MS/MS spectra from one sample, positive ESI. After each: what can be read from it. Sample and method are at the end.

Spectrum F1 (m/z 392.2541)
strong (>30%): 308.197 [C16H26N3O3+] 374.244 [C21H32N3O3+]
medium (5-30%): 207.113 [C11H15N2O2+] 392.254 [C21H34N3O4+ precursor]
weak (<5%): 224.139 290.185 307.185
ID: Ion formula C21H34N3O4+; adduct and structure open. Class: Benzene and substituted derivatives. Retention time: 11.4 min.

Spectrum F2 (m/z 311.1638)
strong (>30%): 283.169 [C19H23O2+] 311.164 [C20H23O3+ precursor]
medium (5-30%): 149.060 [C9H9O2+] 161.060 [C10H9O2+] 161.096 [C11H13O+] 189.091 [C12H13O2+] 282.125 [C18H18O3+•] 293.154 [C20H21O2+]
weak (<5%): 95.086 99.092 105.034 109.101 121.028 123.117 133.065 [C9H9O+] 135.080 [C9H11O+] 140.143 147.080 149.096 [C10H13O+] 173.096 [C12H13O+] 177.091 [C11H13O2+] 191.107 254.146 255.136 265.124 275.201 283.134 [C18H19O3+] 293.211
ID: Ion formula C20H23O3+; adduct and structure open. Retention time: 11.6 min.

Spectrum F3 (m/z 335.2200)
strong (>30%): 149.060 [C9H9O2+] 233.151 289.216 [C19H29O2+] 317.211 [C20H29O3+]
medium (5-30%): 95.085 [C7H11+] 107.086 [C8H11+] 109.101 [C8H13+] 121.101 [C9H13+] 123.080 [C8H11O+] 123.117 [C9H15+] 135.080 [C9H11O+] 135.117 [C10H15+] 137.096 [C9H13O+] 139.112 [C9H15O+] 149.133 [C11H17+] 153.127 [C10H17O+] 165.127 [C11H17O+] 303.229
weak (<5%): 111.117 [C8H15+] 125.096 [C8H13O+] 163.149 177.127 195.138 [C12H19O2+] 223.097 249.145 251.183 260.184 307.169
ID: Ion formula probably C20H31O4+. Retention time: 11.7 min.

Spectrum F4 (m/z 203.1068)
strong (>30%): 161.096 [C11H13O+] 203.107 [C13H15O2+ precursor]
medium (5-30%): 175.112 [C12H15O+]
weak (<5%): 133.101 135.080 147.081 147.117 157.101 175.076
ID: Ion formula C13H15O2+; adduct and structure open. Retention time: 12.1 min.

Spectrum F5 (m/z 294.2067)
strong (>30%): 203.106 221.117 [C13H17O3+]
medium (5-30%): 161.096 [C11H13O+]
weak (<5%): 165.055 [C9H9O3+] 168.211 175.111 237.100 265.235 266.208 284.052 288.766 294.209 [C17H28NO3+ precursor]
ID: Ion formula C17H28NO3+; adduct and structure open. Retention time: 12.3 min.

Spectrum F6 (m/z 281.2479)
strong (>30%): 123.117 [C9H15+] 145.101 [C11H13+]
medium (5-30%): 95.086 [C7H11+] 105.070 [C8H9+] 107.086 [C8H11+] 109.101 [C8H13+] 113.060 [C6H9O2+] 119.049 121.101 [C9H13+] 123.081 [C8H11O+] 135.117 [C10H15+] 137.096 [C9H13O+] 137.133 [C10H17+] 139.112 [C9H15O+] 149.132 [C11H17+] 151.076 151.148 [C11H19+] 165.091 182.154 205.195 [C15H25+] 211.096 221.153 224.201 225.112 245.226 [C18H29+] 253.085 263.201 263.235 [C18H31O+]
ID: Ion formula C18H33O2+; adduct and structure open. Retention time: 12.3 min.

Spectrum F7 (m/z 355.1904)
strong (>30%): 149.060 [C9H9O2+] 177.091 [C11H13O2+] 205.122 [C13H17O2+]
medium (5-30%): 103.075 [C5H11O2+] 121.028 [C7H5O2+] 123.117 [C9H15+] 135.080 [C9H11O+] 149.096 [C10H13O+] 161.096 [C11H13O+] 189.127 [C13H17O+] 191.106 [C12H15O2+] 233.117 [C14H17O3+] 249.146 255.138 [C17H19O2+] 285.009 285.123 337.178 [C22H25O3+]
weak (<5%): 95.085 99.092 109.101 [C8H13+] 133.065 140.143 147.080 187.111 217.122 [C14H17O2+] 283.132 295.170 [C20H23O2+] 309.184
ID: Ion formula C22H27O4+; adduct and structure open. Retention time: 12.4 min.

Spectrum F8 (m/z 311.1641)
strong (>30%): 189.091 [C12H13O2+] 282.125 [C18H18O3+•] 311.164 [C20H23O3+ precursor]
medium (5-30%): 109.101 [C8H13+] 121.065 [C8H9O+] 123.117 [C9H15+] 133.065 [C9H9O+] 135.080 [C9H11O+] 149.060 [C9H9O2+] 149.096 [C10H13O+] 161.059 [C10H9O2+] 161.096 [C11H13O+] 237.091 [C16H13O2+] 254.094 [C16H14O3+•] 265.122 [C18H17O2+] 283.133 [C18H19O3+] 293.154 [C20H21O2+]
weak (<5%): 95.086 [C7H11+] 105.034 [C7H5O+] 107.049 [C7H7O+] 107.085 121.028 121.101 [C9H13+] 139.112 149.132 151.148 253.086 [C16H13O3+] 293.246
ID: Ion formula C20H23O3+; adduct and structure open. Retention time: 12.7 min.

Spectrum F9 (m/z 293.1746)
strong (>30%): 109.101 [C8H13+] 149.060 [C9H9O2+] 293.173 [C17H25O4+ precursor]
medium (5-30%): 121.028 [C7H5O2+] 233.153 [C15H21O2+] 265.178 [C16H25O3+] 275.200
weak (<5%): 95.086 107.085 111.081 121.101 123.081 123.117 127.111 135.117 137.096 139.112 149.133 151.111 151.148 177.127 179.142 191.107 237.111 249.186 265.123 275.164 275.237
ID: Ion formula C17H25O4+; adduct and structure open. Retention time: 12.9 min.

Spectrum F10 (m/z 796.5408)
strong (>30%): 133.086 [C6H13O3+] 233.190 [C16H25O+] 277.216 [C18H29O2+]
medium (5-30%): 121.065 [C8H9O+] 131.070 [C6H11O3+] 147.080 [C10H11O+] 149.096 [C10H13O+] 165.091 [C10H13O2+] 175.096 [C8H15O4+] 177.112 [C8H17O4+] 191.106 [C12H15O2+] 209.117 [C12H17O3+] 259.205 [C18H27O+]
weak (<5%): 117.091 119.050 135.080 163.111 167.107 193.122 211.133 221.138 231.173 235.132 247.205 255.158 275.237 303.232 321.242 [C20H33O3+]
ID: Likely formula C40H74O14 ([M+NH4]+, ion C40H78NO14+). Retention time: 13.3 min.
Ranked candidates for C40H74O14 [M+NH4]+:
0.46 Triton X-100.13, CC(C)(C)CC(C)(C)c1ccc(OCCOCCOCCOCCOCCOCCOCCOCCOCCOCCOCCOCCOCCO)cc1
0.13 CCCCCCCCc1ccc(OCCOCCOCCOCCOCCOCCOCCOCCOCCOCCOCCOCCOCCO)cc1
0.41 something else

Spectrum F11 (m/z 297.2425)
strong (>30%): 107.049 [C7H7O+] 135.080 [C9H11O+]
medium (5-30%): 95.086 [C7H11+] 109.101 [C8H13+] 121.065 [C8H9O+] 121.101 [C9H13+] 123.117 [C9H15+] 135.116 [C10H15+] 149.096 [C10H13O+] 175.075 175.112 255.138 261.221 [C18H29O+] 268.146 273.137 279.231 [C18H31O2+]
weak (<5%): 97.101 137.096 137.132 147.080 [C10H11O+] 149.060 149.133 [C11H17+] 183.138 243.211 251.236 [C17H31O+] 269.080 269.153 280.235
ID: Ion formula C18H33O3+; adduct and structure open. Retention time: 13.5 min.

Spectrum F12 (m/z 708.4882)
strong (>30%): 133.086 [C6H13O3+] 233.190 [C16H25O+] 277.216 [C18H29O2+]
medium (5-30%): 121.065 [C8H9O+] 131.070 [C6H11O3+] 147.080 [C10H11O+] 149.096 [C10H13O+] 165.091 [C10H13O2+] 175.096 [C8H15O4+] 177.112 [C8H17O4+] 191.106 [C12H15O2+] 209.117 [C12H17O3+] 259.205 [C18H27O+] 321.242 [C20H33O3+]
weak (<5%): 117.091 123.080 135.080 163.112 167.107 193.122 211.132 221.138 231.174 235.132 247.205 255.158 275.237 303.232
ID: Likely formula C36H66O12 ([M+NH4]+, ion C36H70NO12+). Retention time: 13.6 min.
Ranked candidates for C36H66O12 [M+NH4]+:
0.44 Octoxynol-11, CC(C)(C)CC(C)(C)c1ccc(OCCOCCOCCOCCOCCOCCOCCOCCOCCOCCOCCO)cc1
0.20 CCCCCCCCc1ccc(OCCOCCOCCOCCOCCOCCOCCOCCOCCOCCOCCO)cc1
0.36 something else

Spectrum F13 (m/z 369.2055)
strong (>30%): 149.060 [C9H9O2+] 191.106 [C12H15O2+] 219.138 [C14H19O2+]
medium (5-30%): 121.028 [C7H5O2+] 135.080 [C9H11O+] 149.096 [C10H13O+] 163.075 [C10H11O2+] 163.111 [C11H15O+] 173.096 [C12H13O+] 205.122 [C13H17O2+] 247.133 [C15H19O3+] 295.167
weak (<5%): 95.086 99.081 109.101 121.065 123.117 140.143 145.065 179.107 181.026 201.127 239.083 255.138 [C17H19O2+] 283.132 313.179 327.078 340.322
ID: Ion formula C23H29O4+; adduct and structure open. Class: Organooxygen compounds. Retention time: 13.6 min.

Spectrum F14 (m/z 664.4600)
strong (>30%): 133.086 [C6H13O3+] 233.190 [C16H25O+] 277.216 [C18H29O2+]
medium (5-30%): 121.065 [C8H9O+] 131.070 [C6H11O3+] 147.080 [C10H11O+] 149.096 [C10H13O+] 165.091 [C10H13O2+] 177.112 [C8H17O4+] 191.106 [C12H15O2+] 209.117 [C12H17O3+] 259.205 [C18H27O+] 321.242 [C20H33O3+]
weak (<5%): 117.091 163.111 167.106 175.096 [C8H15O4+] 193.122 211.133 221.138 [C10H21O5+] 235.132 275.236 303.232 496.268 535.312 552.331 647.435 664.463 [C34H66NO11+ precursor]
ID: Likely formula C34H62O11 ([M+NH4]+, ion C34H66NO11+). Class: Benzene and substituted derivatives. Retention time: 13.8 min.
Ranked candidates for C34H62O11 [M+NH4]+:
0.47 Oxtoxynol-10, CC(C)(C)CC(C)(C)c1ccc(OCCOCCOCCOCCOCCOCCOCCOCCOCCOCCO)cc1
0.09 CCCCCCCCc1ccc(OCCOCCOCCOCCOCCOCCOCCOCCOCCOCCO)cc1
0.03 CCCCCC(C)(C)c1ccc(OCCOCCOCCOCCOCCOCCOCCOCCOCCOCCO)cc1
0.41 something else

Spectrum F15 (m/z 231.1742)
strong (>30%): 231.174 [C16H23O+ precursor]
medium (5-30%): 135.080 [C9H11O+] 147.080 [C10H11O+] 161.096 [C11H13O+] 175.112 [C12H15O+] 189.127 [C13H17O+]
weak (<5%): 107.049 [C7H7O+] 109.101 [C8H13+] 121.065 [C8H9O+] 133.065 [C9H9O+] 149.096 [C10H13O+] 161.133 175.147 [C13H19+] 188.120 202.135 203.107 203.143 [C14H19O+]
ID: Ion formula C16H23O+; adduct and structure open. Retention time: 13.8 min.

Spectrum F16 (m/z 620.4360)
strong (>30%): 133.086 [C6H13O3+] 233.190 [C16H25O+] 277.216 [C18H29O2+]
medium (5-30%): 121.065 [C8H9O+] 131.070 [C6H11O3+] 147.080 [C10H11O+] 165.091 [C10H13O2+] 177.112 [C8H17O4+] 191.106 [C12H15O2+] 209.117 [C12H17O3+] 221.138 [C10H21O5+] 259.205 [C18H27O+] 321.242 [C20H33O3+] 491.284 [C24H43O10+]
weak (<5%): 119.049 149.096 [C10H13O+] 163.112 167.106 175.096 [C8H15O4+] 193.122 211.133 231.174 235.132 255.157 275.237 303.231 403.232 603.409 [C32H59O10+]
ID: Likely formula C32H58O10 ([M+NH4]+, ion C32H62NO10+). Class: Benzene and substituted derivatives. Retention time: 14.0 min.
Ranked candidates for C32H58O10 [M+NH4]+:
0.44 Igepal CA, CC(C)(C)CC(C)(C)c1ccc(OCCOCCOCCOCCOCCOCCOCCOCCOCCO)cc1
0.14 CCCCCCCCc1ccc(OCCOCCOCCOCCOCCOCCOCCOCCOCCO)cc1
0.42 something else

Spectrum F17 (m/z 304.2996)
strong (>30%): 304.300 [C21H38N+ precursor]
medium (5-30%): 91.054 [C7H7+] 212.237 [C14H30N+]
weak (<5%): 92.058 213.240
ID: [M]+ of C21H38N: Benzododecinium, CCCCCCCCCCCC[N+](C)(C)Cc1ccccc1, or an isomer much like it. Retention time: 14.1 min.
Ranked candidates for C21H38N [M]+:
0.97 Benzododecinium, CCCCCCCCCCCC[N+](C)(C)Cc1ccccc1
0.03 something else

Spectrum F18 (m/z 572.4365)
strong (>30%): 133.086 [C6H13O3+]
medium (5-30%): 117.091 [C6H13O2+] 140.143 177.112 [C8H17O4+] 433.330 460.339
weak (<5%): 97.101 99.117 100.112 109.101 110.097 113.107 123.116 124.112 131.070 135.102 139.123 141.164 227.200 229.217 321.204 347.219 459.345 556.430
ID: Ion formula C28H62NO10+; adduct and structure open. Class: Organooxygen compounds. Retention time: 14.2 min.

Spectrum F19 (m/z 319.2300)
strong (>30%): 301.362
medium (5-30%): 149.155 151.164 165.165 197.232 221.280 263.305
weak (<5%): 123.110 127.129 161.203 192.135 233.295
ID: No annotation. Retention time: 14.3 min.

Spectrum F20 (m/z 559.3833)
strong (>30%): 121.065 [C8H9O+] 133.086 [C6H13O3+] 147.081 [C10H11O+] 165.091 [C10H13O2+] 233.190 [C16H25O+] 277.216 [C18H29O2+]
medium (5-30%): 93.070 [C7H9+] 135.080 [C9H11O+] 149.096 [C10H13O+] 163.112 [C11H15O+] 177.112 [C8H17O4+] 177.127 [C12H17O+] 209.117 [C12H17O3+]
weak (<5%): 91.054 107.085 118.078 119.049 [C8H7O+] 119.086 123.081 131.070 135.117 140.143 159.117 167.107 191.107 193.122 247.204 259.205
ID: Ion formula C30H55O9+; adduct and structure open. Retention time: 14.4 min.

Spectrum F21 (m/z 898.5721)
strong (>30%): 103.039 [C4H7O3+]
medium (5-30%): 121.065 [C8H9O+] 133.086 [C6H13O3+] 147.065 [C6H11O4+] 147.080 [C10H11O+] 165.091 [C10H13O2+] 233.189 [C16H25O+] 277.216 [C18H29O2+]
weak (<5%): 117.091 131.070 149.096 163.111 177.111 191.093 191.105 209.116 235.117 259.205 275.236
ID: Likely formula C44H80O17 ([M+NH4]+, ion C44H84NO17+). Retention time: 14.5 min.
Ranked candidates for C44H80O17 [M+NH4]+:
0.26 CCCCCCCCc1ccc(OCCOCCOCCOCCOCCOCCOCCOCCOCCOCCOCCOCCOCCOCCOCC(=O)O)cc1
0.09 CC(C)(C)CC(C)(C)c1ccc(OCCOCCOCCOCCOCCOCCOCCOCCOCCOCCOCCOCCOCCOCCOCC(=O)O)cc1 (in silico)
0.65 something else

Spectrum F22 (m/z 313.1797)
strong (>30%): 135.080 [C9H11O+] 191.107 [C12H15O2+]
medium (5-30%): 107.049 [C7H7O+] 149.060 [C9H9O2+] 163.112 [C11H15O+]
weak (<5%): 163.075 [C10H11O2+] 266.130 295.169 [C20H23O2+] 313.177 [C20H25O3+ precursor]
ID: Ion formula C20H25O3+; adduct and structure open. Retention time: 14.8 min.

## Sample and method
Species: Homo sapiens
MS platform: LTQ Orbitrap Velos
Run details: treatment: icMERS-CoV infection; time: 36 h; method: lipidomics LC-MS/MS positive mode, HSS T3 column, LTQ Orbitrap Velos; material: primary human airway epithelial cells
Data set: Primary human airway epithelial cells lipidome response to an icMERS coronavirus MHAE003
